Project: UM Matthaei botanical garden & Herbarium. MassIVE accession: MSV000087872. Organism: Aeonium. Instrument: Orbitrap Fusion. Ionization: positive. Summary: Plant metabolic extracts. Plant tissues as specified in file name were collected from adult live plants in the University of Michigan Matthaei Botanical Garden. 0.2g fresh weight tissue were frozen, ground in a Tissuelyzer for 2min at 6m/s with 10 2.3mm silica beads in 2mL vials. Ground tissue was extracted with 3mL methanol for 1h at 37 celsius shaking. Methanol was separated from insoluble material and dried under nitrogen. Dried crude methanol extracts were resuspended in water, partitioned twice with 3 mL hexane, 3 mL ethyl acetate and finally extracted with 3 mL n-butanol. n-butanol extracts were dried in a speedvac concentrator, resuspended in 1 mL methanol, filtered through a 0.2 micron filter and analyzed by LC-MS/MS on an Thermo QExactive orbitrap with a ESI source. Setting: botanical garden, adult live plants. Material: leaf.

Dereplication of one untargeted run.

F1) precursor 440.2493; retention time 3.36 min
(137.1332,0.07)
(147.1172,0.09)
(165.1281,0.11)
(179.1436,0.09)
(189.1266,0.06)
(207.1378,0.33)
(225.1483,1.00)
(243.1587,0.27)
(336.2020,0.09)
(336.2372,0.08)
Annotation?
Best ion formula, uncertain: C19H38NO10+. Confidence 0.65.
Peaks: 336.2372 = C16H34NO6+ | 336.2020 = C15H30NO7+ | 243.1587 = C13H23O4+ | 225.1483 = C13H21O3+ | 207.1378 = C13H19O2+ | 189.1266 = C13H17O+ | 179.1436 = C12H19O+ | 165.1281 = C11H17O+ | 147.1172 = C11H15+ | 137.1332 = C10H17+

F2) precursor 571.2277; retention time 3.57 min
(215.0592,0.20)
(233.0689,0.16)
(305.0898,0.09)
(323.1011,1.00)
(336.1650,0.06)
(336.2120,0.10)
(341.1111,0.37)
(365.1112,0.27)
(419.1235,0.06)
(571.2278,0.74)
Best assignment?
No annotation.

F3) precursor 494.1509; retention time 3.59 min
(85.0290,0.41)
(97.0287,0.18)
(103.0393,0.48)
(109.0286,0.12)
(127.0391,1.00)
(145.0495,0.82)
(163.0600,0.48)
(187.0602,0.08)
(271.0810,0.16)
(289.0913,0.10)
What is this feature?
Ion C19H28NO14+, likely [M+NH4]+ of C19H24O14; structure open. Confidence 0.91.
Ranked candidates for C19H24O14 [M+NH4]+: CC(O)(CC(=O)O)CC(=O)OCC1OC(Oc2cc(C(=O)O)cc(O)c2O)C(O)C(O)C1O (in silico) 0.06 | CC(O)(CC(=O)O)CC(=O)OCC1OC(Oc2c(O)cc(C(=O)O)cc2O)C(O)C(O)C1O (in silico) 0.04 | none of these 0.90
Peaks: 289.0913 = C12H17O8+ | 271.0810 = C12H15O7+ | 187.0602 = C8H11O5+ | 163.0600 = C6H11O5+ | 145.0495 = C6H9O4+ | 127.0391 = C6H7O3+ | 109.0286 = C6H5O2+ | 103.0393 = C4H7O3+ | 97.0287 = C5H5O2+ | 85.0290 = C4H5O2+

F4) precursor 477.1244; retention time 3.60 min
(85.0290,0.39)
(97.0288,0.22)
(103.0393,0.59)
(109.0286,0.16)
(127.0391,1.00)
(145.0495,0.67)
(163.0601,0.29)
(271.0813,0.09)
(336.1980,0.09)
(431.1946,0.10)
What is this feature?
Best ion formula, uncertain: C19H25O14+. Confidence 0.82.
Peaks: 271.0813 = C12H15O7+ | 163.0601 = C6H11O5+ | 145.0495 = C6H9O4+ | 127.0391 = C6H7O3+ | 109.0286 = C6H5O2+ | 103.0393 = C4H7O3+ | 97.0288 = C5H5O2+ | 85.0290 = C4H5O2+

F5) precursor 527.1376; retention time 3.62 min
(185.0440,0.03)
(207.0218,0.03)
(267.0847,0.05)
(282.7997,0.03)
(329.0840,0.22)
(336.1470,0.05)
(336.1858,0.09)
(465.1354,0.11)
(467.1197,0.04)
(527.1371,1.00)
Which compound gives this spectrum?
The ion is C21H28NaO14+. Confidence 0.91.
Peaks: 527.1371 = C21H28NaO14+ precursor | 467.1197 = C21H23O12+ | 465.1354 = C20H26NaO11+ | 329.0840 = C12H18NaO9+ | 267.0847 = C11H16NaO6+ | 185.0440 = C8H9O5+

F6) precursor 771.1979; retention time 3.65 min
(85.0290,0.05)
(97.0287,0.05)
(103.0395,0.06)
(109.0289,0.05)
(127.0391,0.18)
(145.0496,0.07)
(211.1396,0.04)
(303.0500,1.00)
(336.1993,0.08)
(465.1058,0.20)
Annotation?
Ion C33H39O21+, likely [M+H]+ of C33H38O21; structure open. Confidence 0.92.
Peaks: 303.0500 = C15H11O7+ | 145.0496 = C6H9O4+ | 127.0391 = C6H7O3+ | 109.0289 = C6H5O2+ | 103.0395 = C4H7O3+ | 97.0287 = C5H5O2+ | 85.0290 = C4H5O2+

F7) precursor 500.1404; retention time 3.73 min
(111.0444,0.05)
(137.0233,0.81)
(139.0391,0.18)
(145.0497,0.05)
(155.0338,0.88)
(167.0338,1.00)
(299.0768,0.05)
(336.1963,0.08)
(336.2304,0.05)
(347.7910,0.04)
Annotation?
Ion C21H26NO13+, likely [M+NH4]+ of C21H22O13; structure open. Confidence 0.98.
Ranked candidates for C21H22O13 [M+NH4]+: O=C(O)Cc1c(O)cc(OC2OC(CO)C(O)C(O)C2O)cc1OC(=O)c1ccc(O)c(O)c1 0.15 | O=C(O)Cc1c(O)cc(O)cc1OC1OC(COC(=O)c2ccc(O)c(O)c2)C(O)C(O)C1O (in silico) 0.04 | none of these 0.81
Peaks: 299.0768 = C13H15O8+ | 167.0338 = C8H7O4+ | 155.0338 = C7H7O4+ | 145.0497 = C6H9O4+ | 139.0391 = C7H7O3+ | 137.0233 = C7H5O3+ | 111.0444 = C6H7O2+

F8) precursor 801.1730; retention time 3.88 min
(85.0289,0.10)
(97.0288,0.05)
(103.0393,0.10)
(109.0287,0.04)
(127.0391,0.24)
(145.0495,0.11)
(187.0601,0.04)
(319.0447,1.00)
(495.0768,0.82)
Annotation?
Ion C33H37O23+, likely [M+H]+ of C33H36O23; structure open. Class: Flavonoids. Confidence 0.97.
Ranked candidates for C33H36O23 [M+H]+: CC(O)(CC(=O)O)CC(=O)OCC1OC(Oc2cc3oc(-c4cc(O)c(O)c(OC5OC(C(=O)O)C(O)C(O)C5O)c4)cc(=O)c3c(O)c2O)C(O)C(O)C1O (in silico) 0.11 | none of these 0.89
Peaks: 495.0768 = C21H19O14+ | 319.0447 = C15H11O8+ | 187.0601 = C8H11O5+ | 145.0495 = C6H9O4+ | 127.0391 = C6H7O3+ | 109.0287 = C6H5O2+ | 103.0393 = C4H7O3+ | 97.0288 = C5H5O2+ | 85.0289 = C4H5O2+

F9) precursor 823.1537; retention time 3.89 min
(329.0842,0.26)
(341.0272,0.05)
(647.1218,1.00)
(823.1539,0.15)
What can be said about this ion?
Ion C33H36NaO23+, likely [M+Na]+ of C33H36O23; structure open. Class: Flavonoids. Confidence 0.97.
Peaks: 823.1539 = C33H36NaO23+ precursor | 647.1218 = C27H28NaO17+ | 341.0272 = C15H10NaO8+ | 329.0842 = C12H18NaO9+

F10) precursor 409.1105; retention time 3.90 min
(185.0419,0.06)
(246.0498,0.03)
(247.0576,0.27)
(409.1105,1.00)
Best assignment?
Ion C17H22NaO10+, likely [M+Na]+ of C17H22O10; structure open. Class: Organooxygen compounds. Confidence 1.00.
Ranked candidates for C17H22O10 [M+Na]+: Sinapic acid O-glucoside, COc1cc(C=CC(=O)O)cc(OC)c1OC1OC(CO)C(O)C(O)C1O 0.48 | Sinapoylhexoside, COc1cc(C=CC(=O)OC2OC(CO)C(O)C(O)C2O)cc(OC)c1O 0.03 | none of these 0.49
Peaks: 409.1105 = C17H22NaO10+ precursor | 247.0576 = C11H12NaO5+ | 246.0498 = C11H11NaO5+• | 185.0419 = C6H10NaO5+

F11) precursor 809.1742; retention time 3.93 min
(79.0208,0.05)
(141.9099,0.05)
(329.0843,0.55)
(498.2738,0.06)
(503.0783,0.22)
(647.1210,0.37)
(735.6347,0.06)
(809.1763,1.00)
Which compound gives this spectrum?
The ion is C33H38NaO22+. Confidence 0.92.
Peaks: 809.1763 = C33H38NaO22+ precursor | 647.1210 = C27H28NaO17+ | 503.0783 = C21H20NaO13+ | 329.0843 = C12H18NaO9+

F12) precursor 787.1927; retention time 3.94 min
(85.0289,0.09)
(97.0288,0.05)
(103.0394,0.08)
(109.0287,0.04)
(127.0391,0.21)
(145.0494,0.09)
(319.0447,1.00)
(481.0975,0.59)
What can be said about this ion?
Ion C33H39O22+, likely [M+H]+ of C33H38O22; structure open. Class: Flavonoids. Confidence 0.98.
Peaks: 481.0975 = C21H21O13+ | 319.0447 = C15H11O8+ | 145.0494 = C6H9O4+ | 127.0391 = C6H7O3+ | 109.0287 = C6H5O2+ | 103.0394 = C4H7O3+ | 97.0288 = C5H5O2+ | 85.0289 = C4H5O2+

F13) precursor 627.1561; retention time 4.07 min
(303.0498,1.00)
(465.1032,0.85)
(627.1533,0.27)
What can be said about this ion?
The ion is C27H31O17+. Class: Flavonoids. Confidence 1.00.
Ranked candidates for C27H30O17 [M+H]+: q-Gal-glu, O=c1c(OC2OC(CO)C(O)C(O)C2O)c(-c2ccc(O)c(O)c2)oc2cc(OC3OC(CO)C(O)C(O)C3O)cc(O)c12 0.12 | none of these 0.88
Peaks: 627.1533 = C27H31O17+ precursor | 465.1032 = C21H21O12+ | 303.0498 = C15H11O7+

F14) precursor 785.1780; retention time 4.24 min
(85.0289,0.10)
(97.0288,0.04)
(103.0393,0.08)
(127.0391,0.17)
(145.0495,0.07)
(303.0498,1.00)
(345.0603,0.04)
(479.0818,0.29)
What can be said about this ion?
Ion C33H37O22+, likely [M+H]+ of C33H36O22; structure open. Confidence 0.99.
Peaks: 479.0818 = C21H19O13+ | 345.0603 = C17H13O8+ | 303.0498 = C15H11O7+ | 145.0495 = C6H9O4+ | 127.0391 = C6H7O3+ | 103.0393 = C4H7O3+ | 97.0288 = C5H5O2+ | 85.0289 = C4H5O2+

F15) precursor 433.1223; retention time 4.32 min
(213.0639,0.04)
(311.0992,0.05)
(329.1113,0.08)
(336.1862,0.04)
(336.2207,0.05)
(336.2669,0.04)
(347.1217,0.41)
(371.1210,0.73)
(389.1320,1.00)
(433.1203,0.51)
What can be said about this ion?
Ion C18H22N2NaO9+, likely [M+Na]+ of C18H22N2O9; structure open. This ion alone may not settle the call. Confidence 0.92.
Peaks: 433.1203 = C18H22N2NaO9+ precursor | 389.1320 = C17H22N2NaO7+ | 371.1210 = C17H20N2NaO6+ | 347.1217 = C15H20N2NaO6+ | 329.1113 = C15H18N2NaO5+ | 311.0992 = C15H16N2NaO4+ | 213.0639 = C10H10N2NaO2+

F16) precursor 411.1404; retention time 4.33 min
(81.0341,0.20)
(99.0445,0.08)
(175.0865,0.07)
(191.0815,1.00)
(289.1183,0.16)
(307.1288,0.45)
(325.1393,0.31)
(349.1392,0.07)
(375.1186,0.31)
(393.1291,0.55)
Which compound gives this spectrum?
Ion C18H23N2O9+, likely [M+H]+ of C18H22N2O9; structure open. Class: Diazanaphthalenes. Confidence 0.98.
Ranked candidates for C18H22N2O9 [M+H]+: Cc1cc2[nH]c(=O)c(=O)n(CC(O)C(O)C(O)COC(=O)CC(=O)O)c2cc1C (in silico) 0.19 | none of these 0.81
Peaks: 393.1291 = C18H21N2O8+ | 375.1186 = C18H19N2O7+ | 349.1392 = C17H21N2O6+ | 325.1393 = C15H21N2O6+ | 307.1288 = C15H19N2O5+ | 289.1183 = C15H17N2O4+ | 191.0815 = C10H11N2O2+ | 175.0865 = C10H11N2O+ | 99.0445 = C5H7O2+ | 81.0341 = C5H5O+

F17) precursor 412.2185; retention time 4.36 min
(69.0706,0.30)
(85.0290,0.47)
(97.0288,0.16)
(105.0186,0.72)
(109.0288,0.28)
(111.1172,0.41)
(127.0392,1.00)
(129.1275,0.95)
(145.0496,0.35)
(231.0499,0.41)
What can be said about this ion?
Ion C17H34NO10+, likely [M+NH4]+ of C17H30O10; structure open. Class: Fatty Acyls. Confidence 0.99.
Peaks: 145.0496 = C6H9O4+ | 129.1275 = C8H17O+ | 127.0392 = C6H7O3+ | 111.1172 = C8H15+ | 109.0288 = C6H5O2+ | 105.0186 = C3H5O4+ | 97.0288 = C5H5O2+ | 85.0290 = C4H5O2+ | 69.0706 = C5H9+

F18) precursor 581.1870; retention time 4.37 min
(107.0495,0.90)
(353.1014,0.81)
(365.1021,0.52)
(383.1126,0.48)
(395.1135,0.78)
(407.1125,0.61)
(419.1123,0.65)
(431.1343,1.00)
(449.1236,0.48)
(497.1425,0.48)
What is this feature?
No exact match. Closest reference: 1-[2,4,6-Trihydroxy-3,5-bis(beta-D-glucopyranosyl)phenyl]-3-phenyl-1-propanone, O=C(CCc1ccccc1)c1c(O)c(C2OC(CO)C(O)C(O)C2O)c(O)c(C2OC(CO)C(O)C(O)C2O)c1O ([M+H-H2O]+ 565.1916), shifted by +15.9949 (+O). Ion formula C27H33O14+. Probably an extra oxygen (hydroxylated or oxidized form); the site is not known. The link is tentative.
Peaks: 497.1425 = C26H25O10+ | 449.1236 = C25H21O8+ | 431.1343 = C22H23O9+ | 419.1123 = C24H19O7+ | 383.1126 = C21H19O7+ | 353.1014 = C20H17O6+ | 107.0495 = C7H7O+

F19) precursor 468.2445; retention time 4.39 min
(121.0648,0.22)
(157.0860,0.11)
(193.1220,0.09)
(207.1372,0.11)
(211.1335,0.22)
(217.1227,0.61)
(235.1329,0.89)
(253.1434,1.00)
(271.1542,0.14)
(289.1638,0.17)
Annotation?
Ion C20H38NO11+, likely [M+NH4]+ of C20H34O11; structure open. Confidence 0.97.
Peaks: 289.1638 = C14H25O6+ | 271.1542 = C14H23O5+ | 253.1434 = C14H21O4+ | 235.1329 = C14H19O3+ | 217.1227 = C14H17O2+ | 211.1335 = C12H19O3+ | 207.1372 = C13H19O2+ | 193.1220 = C12H17O2+ | 157.0860 = C8H13O3+ | 121.0648 = C8H9O+

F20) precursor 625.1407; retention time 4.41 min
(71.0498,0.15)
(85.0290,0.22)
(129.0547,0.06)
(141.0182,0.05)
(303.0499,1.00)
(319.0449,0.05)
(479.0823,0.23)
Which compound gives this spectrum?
Ion C27H29O17+, likely [M+H]+ of C27H28O17; structure open. Class: Flavonoids. Confidence 0.98.
Peaks: 479.0823 = C21H19O13+ | 319.0449 = C15H11O8+ | 303.0499 = C15H11O7+ | 141.0182 = C6H5O4+ | 129.0547 = C6H9O3+ | 85.0290 = C4H5O2+ | 71.0498 = C4H7O+

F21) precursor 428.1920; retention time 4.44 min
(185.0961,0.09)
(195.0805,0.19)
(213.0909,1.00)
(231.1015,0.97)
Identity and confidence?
Ion C20H30NO9+, likely [M+NH4]+ of C20H26O9; structure open. Confidence 0.97.
Peaks: 231.1015 = C14H15O3+ | 213.0909 = C14H13O2+ | 195.0805 = C14H11O+ | 185.0961 = C13H13O+

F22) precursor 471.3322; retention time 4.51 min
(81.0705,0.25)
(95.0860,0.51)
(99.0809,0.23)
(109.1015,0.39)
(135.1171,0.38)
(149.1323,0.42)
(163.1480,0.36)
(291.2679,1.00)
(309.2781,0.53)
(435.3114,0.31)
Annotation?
The ion is C26H47O7+. Confidence 0.99.
Peaks: 435.3114 = C26H43O5+ | 309.2781 = C20H37O2+ | 291.2679 = C20H35O+ | 163.1480 = C12H19+ | 149.1323 = C11H17+ | 135.1171 = C10H15+ | 109.1015 = C8H13+ | 99.0809 = C6H11O+ | 95.0860 = C7H11+ | 81.0705 = C6H9+

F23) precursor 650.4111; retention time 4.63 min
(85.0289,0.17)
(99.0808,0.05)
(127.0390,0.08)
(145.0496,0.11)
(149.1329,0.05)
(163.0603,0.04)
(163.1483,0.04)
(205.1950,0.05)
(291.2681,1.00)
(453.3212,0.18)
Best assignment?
Ion C32H60NO12+, likely [M+NH4]+ of C32H56O12; structure open. Class: Prenol lipids. Confidence 0.96.
Peaks: 453.3212 = C26H45O6+ | 291.2681 = C20H35O+ | 205.1950 = C15H25+ | 163.1483 = C12H19+ | 163.0603 = C6H11O5+ | 149.1329 = C11H17+ | 145.0496 = C6H9O4+ | 127.0390 = C6H7O3+ | 99.0808 = C6H11O+ | 85.0289 = C4H5O2+

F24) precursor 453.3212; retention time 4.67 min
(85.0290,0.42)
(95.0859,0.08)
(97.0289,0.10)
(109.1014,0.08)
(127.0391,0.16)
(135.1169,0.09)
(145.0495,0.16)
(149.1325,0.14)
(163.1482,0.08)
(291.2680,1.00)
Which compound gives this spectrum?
Best ion formula, uncertain: C26H45O6+. Confidence 0.82.
Peaks: 291.2680 = C20H35O+ | 163.1482 = C12H19+ | 149.1325 = C11H17+ | 145.0495 = C6H9O4+ | 135.1169 = C10H15+ | 127.0391 = C6H7O3+ | 109.1014 = C8H13+ | 97.0289 = C5H5O2+ | 95.0859 = C7H11+ | 85.0290 = C4H5O2+

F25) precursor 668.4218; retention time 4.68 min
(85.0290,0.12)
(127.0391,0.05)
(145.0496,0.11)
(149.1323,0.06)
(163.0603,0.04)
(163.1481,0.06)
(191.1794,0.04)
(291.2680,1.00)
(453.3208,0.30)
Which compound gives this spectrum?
Ion C32H62NO13+, likely [M+NH4]+ of C32H58O13; structure open. Confidence 0.96.
Peaks: 291.2680 = C20H35O+ | 191.1794 = C14H23+ | 163.1481 = C12H19+ | 163.0603 = C6H11O5+ | 149.1323 = C11H17+ | 145.0496 = C6H9O4+ | 127.0391 = C6H7O3+ | 85.0290 = C4H5O2+

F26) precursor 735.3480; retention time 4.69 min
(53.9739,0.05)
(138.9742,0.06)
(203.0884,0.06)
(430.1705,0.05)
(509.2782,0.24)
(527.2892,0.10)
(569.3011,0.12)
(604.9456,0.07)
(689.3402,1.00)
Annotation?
No annotation.

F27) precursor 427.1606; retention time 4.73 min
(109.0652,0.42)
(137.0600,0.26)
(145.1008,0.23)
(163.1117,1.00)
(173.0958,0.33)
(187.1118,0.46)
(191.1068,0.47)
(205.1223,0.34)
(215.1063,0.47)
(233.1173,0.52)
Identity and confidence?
The ion is C20H27O10+. Confidence 0.99.
Peaks: 233.1173 = C14H17O3+ | 215.1063 = C14H15O2+ | 205.1223 = C13H17O2+ | 191.1068 = C12H15O2+ | 187.1118 = C13H15O+ | 173.0958 = C12H13O+ | 163.1117 = C11H15O+ | 145.1008 = C11H13+ | 137.0600 = C8H9O2+ | 109.0652 = C7H9O+

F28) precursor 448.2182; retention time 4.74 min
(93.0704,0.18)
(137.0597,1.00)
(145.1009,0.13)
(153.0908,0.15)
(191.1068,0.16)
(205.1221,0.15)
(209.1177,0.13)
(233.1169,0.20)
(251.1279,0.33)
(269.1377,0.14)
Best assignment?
Ion C20H34NO10+, likely [M+NH4]+ of C20H30O10; structure open. Confidence 0.99.
Peaks: 269.1377 = C14H21O5+ | 251.1279 = C14H19O4+ | 233.1169 = C14H17O3+ | 209.1177 = C12H17O3+ | 205.1221 = C13H17O2+ | 191.1068 = C12H15O2+ | 153.0908 = C9H13O2+ | 145.1009 = C11H13+ | 137.0597 = C8H9O2+ | 93.0704 = C7H9+

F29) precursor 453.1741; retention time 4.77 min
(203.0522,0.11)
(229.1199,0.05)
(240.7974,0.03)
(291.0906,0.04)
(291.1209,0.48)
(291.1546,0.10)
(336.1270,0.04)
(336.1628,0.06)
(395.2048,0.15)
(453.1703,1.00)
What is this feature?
No annotation.

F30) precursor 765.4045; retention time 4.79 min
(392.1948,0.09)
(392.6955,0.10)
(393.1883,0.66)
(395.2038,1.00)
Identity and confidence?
No confident match or formula.

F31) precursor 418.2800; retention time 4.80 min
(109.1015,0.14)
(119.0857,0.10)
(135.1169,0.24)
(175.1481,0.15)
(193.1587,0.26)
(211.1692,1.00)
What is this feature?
The ion is C21H40NO7+. Confidence 0.96.
Peaks: 211.1692 = C13H23O2+ | 193.1587 = C13H21O+ | 175.1481 = C13H19+ | 135.1169 = C10H15+ | 119.0857 = C9H11+ | 109.1015 = C8H13+

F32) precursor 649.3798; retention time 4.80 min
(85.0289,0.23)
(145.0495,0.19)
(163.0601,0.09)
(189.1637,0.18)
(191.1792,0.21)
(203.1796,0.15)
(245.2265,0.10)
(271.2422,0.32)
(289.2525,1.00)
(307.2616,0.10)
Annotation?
Ion C32H57O13+, likely [M+H]+ of C32H56O13; structure open. Class: Prenol lipids. Confidence 0.96.
Peaks: 289.2525 = C20H33O+ | 271.2422 = C20H31+ | 245.2265 = C18H29+ | 203.1796 = C15H23+ | 191.1792 = C14H23+ | 189.1637 = C14H21+ | 163.0601 = C6H11O5+ | 145.0495 = C6H9O4+ | 85.0289 = C4H5O2+

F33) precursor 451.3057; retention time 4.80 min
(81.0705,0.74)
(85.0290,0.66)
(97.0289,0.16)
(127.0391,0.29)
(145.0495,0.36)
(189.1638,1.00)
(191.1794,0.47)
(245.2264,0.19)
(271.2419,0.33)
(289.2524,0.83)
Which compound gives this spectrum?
The ion is C26H43O6+. Confidence 0.93.
Peaks: 289.2524 = C20H33O+ | 271.2419 = C20H31+ | 245.2264 = C18H29+ | 191.1794 = C14H23+ | 189.1638 = C14H21+ | 145.0495 = C6H9O4+ | 127.0391 = C6H7O3+ | 97.0289 = C5H5O2+ | 85.0290 = C4H5O2+ | 81.0705 = C6H9+

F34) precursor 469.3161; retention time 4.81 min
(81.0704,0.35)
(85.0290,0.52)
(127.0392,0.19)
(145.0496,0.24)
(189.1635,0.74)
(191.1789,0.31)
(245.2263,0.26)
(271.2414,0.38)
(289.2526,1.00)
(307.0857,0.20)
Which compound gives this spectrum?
The ion is C26H45O7+. Confidence 0.91.
Peaks: 289.2526 = C20H33O+ | 271.2414 = C20H31+ | 245.2263 = C18H29+ | 191.1789 = C14H23+ | 189.1635 = C14H21+ | 145.0496 = C6H9O4+ | 127.0392 = C6H7O3+ | 85.0290 = C4H5O2+ | 81.0704 = C6H9+

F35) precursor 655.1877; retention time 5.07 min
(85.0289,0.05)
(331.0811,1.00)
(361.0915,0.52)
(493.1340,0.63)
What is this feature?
The ion is C29H35O17+. Confidence 0.99.
Peaks: 493.1340 = C23H25O12+ | 361.0915 = C18H17O8+ | 331.0811 = C17H15O7+ | 85.0289 = C4H5O2+

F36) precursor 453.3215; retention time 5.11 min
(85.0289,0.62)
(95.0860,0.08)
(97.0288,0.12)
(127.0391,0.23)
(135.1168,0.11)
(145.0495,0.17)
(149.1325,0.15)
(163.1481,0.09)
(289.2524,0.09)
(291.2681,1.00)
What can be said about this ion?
Best ion formula, uncertain: C26H45O6+. Confidence 0.82.
Peaks: 291.2681 = C20H35O+ | 289.2524 = C20H33O+ | 163.1481 = C12H19+ | 149.1325 = C11H17+ | 145.0495 = C6H9O4+ | 135.1168 = C10H15+ | 127.0391 = C6H7O3+ | 97.0288 = C5H5O2+ | 95.0860 = C7H11+ | 85.0289 = C4H5O2+

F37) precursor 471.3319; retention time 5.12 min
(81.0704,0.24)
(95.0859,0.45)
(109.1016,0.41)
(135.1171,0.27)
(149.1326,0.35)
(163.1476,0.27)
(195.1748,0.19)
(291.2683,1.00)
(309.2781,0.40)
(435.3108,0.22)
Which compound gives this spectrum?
The ion is C26H47O7+. Confidence 0.99.
Peaks: 435.3108 = C26H43O5+ | 309.2781 = C20H37O2+ | 291.2683 = C20H35O+ | 195.1748 = C13H23O+ | 163.1476 = C12H19+ | 149.1326 = C11H17+ | 135.1171 = C10H15+ | 109.1016 = C8H13+ | 95.0859 = C7H11+ | 81.0704 = C6H9+

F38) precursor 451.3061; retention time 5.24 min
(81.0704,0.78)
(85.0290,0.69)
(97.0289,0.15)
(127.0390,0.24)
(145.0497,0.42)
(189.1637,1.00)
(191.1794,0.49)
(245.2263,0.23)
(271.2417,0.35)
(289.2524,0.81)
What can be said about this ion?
The ion is C26H43O6+. Confidence 0.93.
Peaks: 289.2524 = C20H33O+ | 271.2417 = C20H31+ | 245.2263 = C18H29+ | 191.1794 = C14H23+ | 189.1637 = C14H21+ | 145.0497 = C6H9O4+ | 127.0390 = C6H7O3+ | 97.0289 = C5H5O2+ | 85.0290 = C4H5O2+ | 81.0704 = C6H9+
